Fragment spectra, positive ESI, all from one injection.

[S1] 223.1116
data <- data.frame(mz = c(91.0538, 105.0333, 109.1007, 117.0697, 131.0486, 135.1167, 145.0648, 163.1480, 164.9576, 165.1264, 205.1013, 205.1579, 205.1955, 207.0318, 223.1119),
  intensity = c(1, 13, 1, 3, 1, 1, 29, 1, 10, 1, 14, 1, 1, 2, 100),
  annotation = c(NA, "C7H5O+", NA, "C9H9+", NA, NA, "C10H9O+ (C6H6 lost)", NA, NA, NA, "C16H13+ (H2O lost)", NA, NA, NA, "C16H15O+ (precursor)"))
Identity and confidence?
Likely formula C16H14O ([M+H]+, ion C16H15O+). Estimated probability 0.91. Elutes at 9.6 min.
Chance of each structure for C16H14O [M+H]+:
- Dypnone, CC(=CC(=O)c1ccccc1)c1ccccc1 (0.27)
- 2-methyl-1,3-diphenylprop-2-en-1-one, CC(=Cc1ccccc1)C(=O)c1ccccc1 (0.04)
- none of these (0.69)

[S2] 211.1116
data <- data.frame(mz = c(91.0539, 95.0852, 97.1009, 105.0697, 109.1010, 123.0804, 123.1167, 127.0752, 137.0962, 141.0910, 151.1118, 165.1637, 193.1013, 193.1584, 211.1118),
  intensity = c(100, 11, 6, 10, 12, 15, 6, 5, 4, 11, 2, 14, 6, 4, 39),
  annotation = c("C7H7+", "C7H11+", NA, "C8H9+", NA, "C8H11O+ (C7H4 lost)", NA, NA, NA, NA, NA, NA, "C15H13+ (H2O lost)", NA, "C15H15O+ (precursor)"))
What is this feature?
Composition C15H15O+; not identified further. Estimated probability 1.00. Elutes at 10.2 min.

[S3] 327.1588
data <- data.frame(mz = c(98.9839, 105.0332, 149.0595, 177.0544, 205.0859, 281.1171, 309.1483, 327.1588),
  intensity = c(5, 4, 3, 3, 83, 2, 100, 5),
  annotation = c(NA, "C7H5O+", NA, NA, "C12H13O3+", NA, "C20H21O3+ (H2O lost)", "C20H23O4+ (precursor)"))
Which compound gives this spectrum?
Composition C20H23O4+; not identified further. Estimated probability 1.00. Elutes at 10.8 min.

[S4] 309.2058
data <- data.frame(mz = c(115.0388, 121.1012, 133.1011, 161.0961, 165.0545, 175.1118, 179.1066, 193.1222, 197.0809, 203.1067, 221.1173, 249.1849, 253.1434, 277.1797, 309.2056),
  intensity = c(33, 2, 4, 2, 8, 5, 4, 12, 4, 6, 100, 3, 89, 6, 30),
  annotation = c("C5H7O3+", NA, NA, NA, "C9H9O3+", "C12H15O+", NA, "C12H17O2+", "C10H13O4+", NA, "C13H17O3+ (C5H12O lost)", NA, "C14H21O4+ (C4H8 lost)", "C17H25O3+ (CH4O lost)", "C18H29O4+ (precursor)"))
What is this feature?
Composition C18H29O4+; not identified further. Estimated probability 0.99. Elutes at 11.0 min.

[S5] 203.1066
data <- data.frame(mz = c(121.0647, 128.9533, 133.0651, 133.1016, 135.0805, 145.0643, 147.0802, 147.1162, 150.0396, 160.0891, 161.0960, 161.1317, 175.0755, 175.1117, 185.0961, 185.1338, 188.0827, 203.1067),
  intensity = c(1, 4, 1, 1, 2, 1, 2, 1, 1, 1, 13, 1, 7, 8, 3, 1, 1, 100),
  annotation = c("C8H9O+ (C5H6O lost)", NA, "C9H9O+ (C4H6O lost)", "C10H13+ (C3H2O2 lost)", "C9H11O+ (C4H4O lost)", "C10H9O+ (C3H6O lost)", "C10H11O+ (C3H4O lost)", "C11H15+ (C2O2 lost)", NA, NA, "C11H13O+ (C2H2O lost)", NA, "C11H11O2+ (C2H4 lost)", "C12H15O+ (CO lost)", "C13H13O+ (H2O lost)", NA, "C12H12O2+•", "C13H15O2+ (precursor)"))
What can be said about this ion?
Composition C13H15O2+; not identified further. Estimated probability 0.97. Elutes at 11.6 min.

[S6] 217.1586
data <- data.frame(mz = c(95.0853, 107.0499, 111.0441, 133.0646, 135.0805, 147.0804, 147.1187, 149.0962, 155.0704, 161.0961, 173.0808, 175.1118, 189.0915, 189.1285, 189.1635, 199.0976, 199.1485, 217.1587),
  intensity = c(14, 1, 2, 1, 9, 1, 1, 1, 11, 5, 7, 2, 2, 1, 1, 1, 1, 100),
  annotation = c("C7H11+", "C7H7O+", NA, NA, "C9H11O+ (C6H10 lost)", "C10H11O+ (C5H10 lost)", NA, "C10H13O+ (C5H8 lost)", NA, "C11H13O+ (C4H8 lost)", NA, "C12H15O+ (C3H6 lost)", NA, NA, "C14H21+ (CO lost)", NA, "C15H19+ (H2O lost)", "C15H21O+ (precursor)"))
Identity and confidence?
Composition C15H21O+; not identified further. Estimated probability 0.97. Elutes at 12.3 min.

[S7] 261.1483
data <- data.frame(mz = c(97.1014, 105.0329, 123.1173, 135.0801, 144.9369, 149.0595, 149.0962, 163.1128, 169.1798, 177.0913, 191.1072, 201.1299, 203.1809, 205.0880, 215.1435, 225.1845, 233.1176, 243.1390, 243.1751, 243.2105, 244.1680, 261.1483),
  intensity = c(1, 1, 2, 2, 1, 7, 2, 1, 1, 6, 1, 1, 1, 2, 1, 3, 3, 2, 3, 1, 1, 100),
  annotation = c("C7H13+", "C7H5O+", "C9H15+", "C9H11O+", NA, "C9H9O2+", "C10H13O+", NA, NA, "C11H13O2+ (C5H8O lost)", "C12H15O2+ (C4H6O lost)", NA, NA, NA, "C15H19O+ (CH2O2 lost)", NA, "C14H17O3+ (C2H4 lost)", NA, NA, NA, NA, "C16H21O3+ (precursor)"))
Best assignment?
Composition C16H21O3+; not identified further. Estimated probability 0.99. Elutes at 12.9 min.

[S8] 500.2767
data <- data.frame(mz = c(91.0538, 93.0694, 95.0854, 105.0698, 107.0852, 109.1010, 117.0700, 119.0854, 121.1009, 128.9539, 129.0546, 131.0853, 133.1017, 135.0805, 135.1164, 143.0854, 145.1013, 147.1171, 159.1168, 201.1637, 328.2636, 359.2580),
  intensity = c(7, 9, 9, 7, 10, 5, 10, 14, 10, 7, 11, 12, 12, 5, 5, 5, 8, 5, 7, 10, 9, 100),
  annotation = c("C7H7+", "C7H9+", "C7H11+", "C8H9+", "C8H11+", "C8H13+", "C9H9+", "C9H11+", "C9H13+", NA, "C6H9O3+", "C10H11+", "C10H13+", "C9H11O+", "C10H15+", "C11H11+", "C11H13+", "C11H15+", "C12H15+", "C15H21+", "C22H34NO+", "C23H35O3+"))
Which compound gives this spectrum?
Fragments are those of a lysophosphatidylethanolamine. Mass fits LPE 20:5, C25H42NO7P, as [M+H]+. Elutes at 13.6 min.

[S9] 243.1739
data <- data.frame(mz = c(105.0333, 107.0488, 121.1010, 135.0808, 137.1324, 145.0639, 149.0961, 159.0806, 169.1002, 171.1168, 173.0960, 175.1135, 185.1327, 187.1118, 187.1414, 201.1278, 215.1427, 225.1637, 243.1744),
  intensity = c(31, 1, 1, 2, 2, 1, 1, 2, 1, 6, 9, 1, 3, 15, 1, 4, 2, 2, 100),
  annotation = c("C7H5O+", "C7H7O+", NA, "C9H11O+", "C10H17+", NA, "C10H13O+ (C7H10 lost)", "C11H11O+ (C6H12 lost)", NA, "C13H15+ (C4H8O lost)", "C12H13O+ (C5H10 lost)", NA, "C14H17+ (C3H6O lost)", "C13H15O+ (C4H8 lost)", NA, "C14H17O+ (C3H6 lost)", "C15H19O+ (C2H4 lost)", "C17H21+ (H2O lost)", "C17H23O+ (precursor)"))
Annotation?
Composition C17H23O+; not identified further. Estimated probability 0.99. Elutes at 14.0 min.

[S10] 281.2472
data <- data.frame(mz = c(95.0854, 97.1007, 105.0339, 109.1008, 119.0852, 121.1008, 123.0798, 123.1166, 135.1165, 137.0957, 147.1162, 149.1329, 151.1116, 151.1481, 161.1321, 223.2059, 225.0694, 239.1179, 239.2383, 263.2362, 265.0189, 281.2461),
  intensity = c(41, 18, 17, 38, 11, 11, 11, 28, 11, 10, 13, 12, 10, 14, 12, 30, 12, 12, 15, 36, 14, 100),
  annotation = c("C7H11+", "C7H13+", NA, "C8H13+", "C9H11+", "C9H13+", "C8H11O+", "C9H15+", "C10H15+", "C9H13O+", "C11H15+", "C11H17+", "C10H15O+", "C11H19+", NA, "C15H27O+ (C3H6O lost)", NA, NA, NA, "C18H31O+ (H2O lost)", NA, "C18H33O2+ (precursor)"))
Annotation?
Composition C18H33O2+; not identified further. Estimated probability 1.00. Elutes at 14.1 min.

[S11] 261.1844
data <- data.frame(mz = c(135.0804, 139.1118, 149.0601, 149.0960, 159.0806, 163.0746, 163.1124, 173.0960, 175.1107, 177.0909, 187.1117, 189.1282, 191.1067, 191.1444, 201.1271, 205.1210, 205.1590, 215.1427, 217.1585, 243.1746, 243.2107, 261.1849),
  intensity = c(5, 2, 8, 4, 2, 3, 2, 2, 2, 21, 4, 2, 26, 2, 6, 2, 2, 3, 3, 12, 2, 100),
  annotation = c("C9H11O+", "C9H15O+", "C9H9O2+", "C10H13O+", "C11H11O+", "C10H11O2+ (C7H14 lost)", "C11H15O+ (C6H10O lost)", "C12H13O+ (C5H12O lost)", "C12H15O+ (C5H10O lost)", "C11H13O2+ (C6H12 lost)", "C13H15O+ (C4H10O lost)", "C13H17O+ (C4H8O lost)", "C12H15O2+ (C5H10 lost)", NA, "C14H17O+ (C3H8O lost)", NA, "C14H21O+ (C3H4O lost)", "C15H19O+ (C2H6O lost)", "C15H21O+ (C2H4O lost)", "C17H23O+ (H2O lost)", NA, "C17H25O2+ (precursor)"))
What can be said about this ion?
Likely formula C17H24O2 ([M+H]+, ion C17H25O2+). Estimated probability 0.85. Elutes at 14.2 min.

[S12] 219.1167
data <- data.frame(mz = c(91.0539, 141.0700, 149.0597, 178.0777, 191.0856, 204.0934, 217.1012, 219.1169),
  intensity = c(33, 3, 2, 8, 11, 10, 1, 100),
  annotation = c("C7H7+", "C11H9+ (C6H6 lost)", NA, "C14H10+•", "C15H11+ (C2H4 lost)", "C16H12+•", NA, "C17H15+ (precursor)"))
Annotation?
Tentative composition C17H15+. Estimated probability 0.51. Elutes at 14.7 min.

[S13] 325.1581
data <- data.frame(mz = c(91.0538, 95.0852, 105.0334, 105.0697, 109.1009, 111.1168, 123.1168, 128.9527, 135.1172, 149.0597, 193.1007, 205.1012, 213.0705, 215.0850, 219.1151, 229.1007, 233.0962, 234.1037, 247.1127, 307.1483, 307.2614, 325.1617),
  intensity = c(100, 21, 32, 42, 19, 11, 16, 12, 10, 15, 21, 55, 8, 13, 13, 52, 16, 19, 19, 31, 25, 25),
  annotation = c("C7H7+", "C7H11+", "C7H5O+", "C8H9+", "C8H13+", NA, NA, NA, NA, NA, "C15H13+", "C16H13+", "C17H9+", "C17H11+", NA, "C18H13+ (C6H8O lost)", "C17H13O+ (C7H8 lost)", "C17H14O+•", NA, "C24H19+ (H2O lost)", NA, "C24H21O+ (precursor)"))
What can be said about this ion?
Tentative composition C24H21O+. Estimated probability 0.78. Elutes at 15.0 min.

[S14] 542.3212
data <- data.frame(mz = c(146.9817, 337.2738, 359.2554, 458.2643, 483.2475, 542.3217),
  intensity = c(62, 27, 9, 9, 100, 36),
  annotation = c("C2H5NaO4P+", "C21H37O3+", "C21H36NaO3+", "C21H42NNaO6P+ (C5H8O lost)", "C23H41NaO7P+ (C3H9N lost)", "C26H50NNaO7P+ (precursor)"))
Annotation?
Likely formula C26H50NO7P ([M+Na]+, ion C26H50NNaO7P+). Estimated probability 0.96. Elutes at 15.9 min.

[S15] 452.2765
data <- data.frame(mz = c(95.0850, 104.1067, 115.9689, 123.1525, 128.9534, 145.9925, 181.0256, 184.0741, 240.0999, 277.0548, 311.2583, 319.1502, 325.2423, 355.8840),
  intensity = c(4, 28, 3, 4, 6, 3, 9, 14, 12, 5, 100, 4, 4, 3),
  annotation = c("C7H11+", "C5H14NO+", NA, NA, NA, NA, "C5H10O5P+", "C5H15NO4P+", "C8H19NO5P+", NA, "C19H35O3+", NA, NA, NA))
What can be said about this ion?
Composition C21H43NO7P+; not identified further. Estimated probability 1.00. Elutes at 15.9 min.

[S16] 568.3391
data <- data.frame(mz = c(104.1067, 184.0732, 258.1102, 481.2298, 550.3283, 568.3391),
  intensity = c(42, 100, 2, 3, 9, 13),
  annotation = c("C5H14NO+", "C5H15NO4P+", NA, NA, "C30H49NO6P+ (H2O lost)", "C30H51NO7P+ (precursor)"))
Identity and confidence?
[M+H]+ of LPC 22:6, C30H50NO7P (rule-based lipid annotation). Double-bond position and branching are not determined. Elutes at 16.0 min.

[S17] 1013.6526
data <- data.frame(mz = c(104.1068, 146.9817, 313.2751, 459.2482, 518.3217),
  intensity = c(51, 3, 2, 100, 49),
  annotation = c("C5H14NO+", NA, NA, NA, "C24H50NNaO7P+"))
Identity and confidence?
Composition C48H100N2NaO14P2+; not identified further. Likely class: Glycerophospholipids. Estimated probability 0.99. Elutes at 18.9 min.

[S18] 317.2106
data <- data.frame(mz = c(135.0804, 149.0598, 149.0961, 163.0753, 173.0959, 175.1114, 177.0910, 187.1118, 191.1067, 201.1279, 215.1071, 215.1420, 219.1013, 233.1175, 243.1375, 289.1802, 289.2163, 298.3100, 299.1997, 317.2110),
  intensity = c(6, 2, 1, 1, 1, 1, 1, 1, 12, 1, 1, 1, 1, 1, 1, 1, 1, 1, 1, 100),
  annotation = c("C9H11O+", "C9H9O2+", "C10H13O+", "C10H11O2+", "C12H13O+", "C12H15O+", "C11H13O2+", "C13H15O+", "C12H15O2+", "C14H17O+", "C14H15O2+", "C15H19O+", "C13H15O3+ (C7H14 lost)", "C14H17O3+ (C6H12 lost)", "C16H19O2+ (C4H10O lost)", "C18H25O3+ (C2H4 lost)", "C19H29O2+ (CO lost)", NA, "C20H27O2+ (H2O lost)", "C20H29O3+ (precursor)"))
What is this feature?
Composition C20H29O3+; not identified further. Estimated probability 0.99. Elutes at 19.7 min.

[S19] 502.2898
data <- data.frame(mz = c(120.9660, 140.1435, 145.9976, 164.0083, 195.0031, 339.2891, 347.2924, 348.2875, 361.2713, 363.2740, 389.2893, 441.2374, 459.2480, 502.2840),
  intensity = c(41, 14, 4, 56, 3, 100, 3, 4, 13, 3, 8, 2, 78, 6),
  annotation = c(NA, NA, "C2H6NNaO3P+", "C2H8NNaO4P+", "C3H9NaO6P+", "C21H39O3+", NA, NA, "C21H38NaO3+", NA, NA, "C21H39NaO6P+ (C2H7NO lost)", "C21H41NaO7P+ (C2H5N lost)", NA))
Annotation?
Tentative: LPE 18:1 (C23H46NO7P, [M+Na]+). Elutes at 19.7 min.

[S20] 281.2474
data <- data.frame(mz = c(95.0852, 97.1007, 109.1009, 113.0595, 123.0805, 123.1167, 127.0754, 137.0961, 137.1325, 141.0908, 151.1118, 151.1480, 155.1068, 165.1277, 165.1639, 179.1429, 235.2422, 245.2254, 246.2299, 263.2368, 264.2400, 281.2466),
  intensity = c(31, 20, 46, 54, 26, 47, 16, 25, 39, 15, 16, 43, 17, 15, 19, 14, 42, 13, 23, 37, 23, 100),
  annotation = c("C7H11+", "C7H13+", "C8H13+", "C6H9O2+", "C8H11O+", "C9H15+", "C7H11O2+", "C9H13O+", "C10H17+", "C8H13O2+", "C10H15O+", "C11H19+", "C9H15O2+", "C11H17O+", "C12H21+", "C12H19O+", "C17H31+ (CH2O2 lost)", "C18H29+ (2 H2O lost)", NA, "C18H31O+ (H2O lost)", NA, "C18H33O2+ (precursor)"))
Which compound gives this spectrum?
Composition C18H33O2+; not identified further. Estimated probability 1.00. Elutes at 21.5 min.

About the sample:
Source: Homo sapiens
Mass spectrometer: LTQ Orbitrap Velos
Study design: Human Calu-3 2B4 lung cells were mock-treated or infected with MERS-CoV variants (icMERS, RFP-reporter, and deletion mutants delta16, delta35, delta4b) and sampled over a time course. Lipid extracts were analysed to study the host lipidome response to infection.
Sample: time: 0 hours; method: lipidomics, positive mode; material: Calu-3 2B4 cells; treatment: mock infection
Dataset: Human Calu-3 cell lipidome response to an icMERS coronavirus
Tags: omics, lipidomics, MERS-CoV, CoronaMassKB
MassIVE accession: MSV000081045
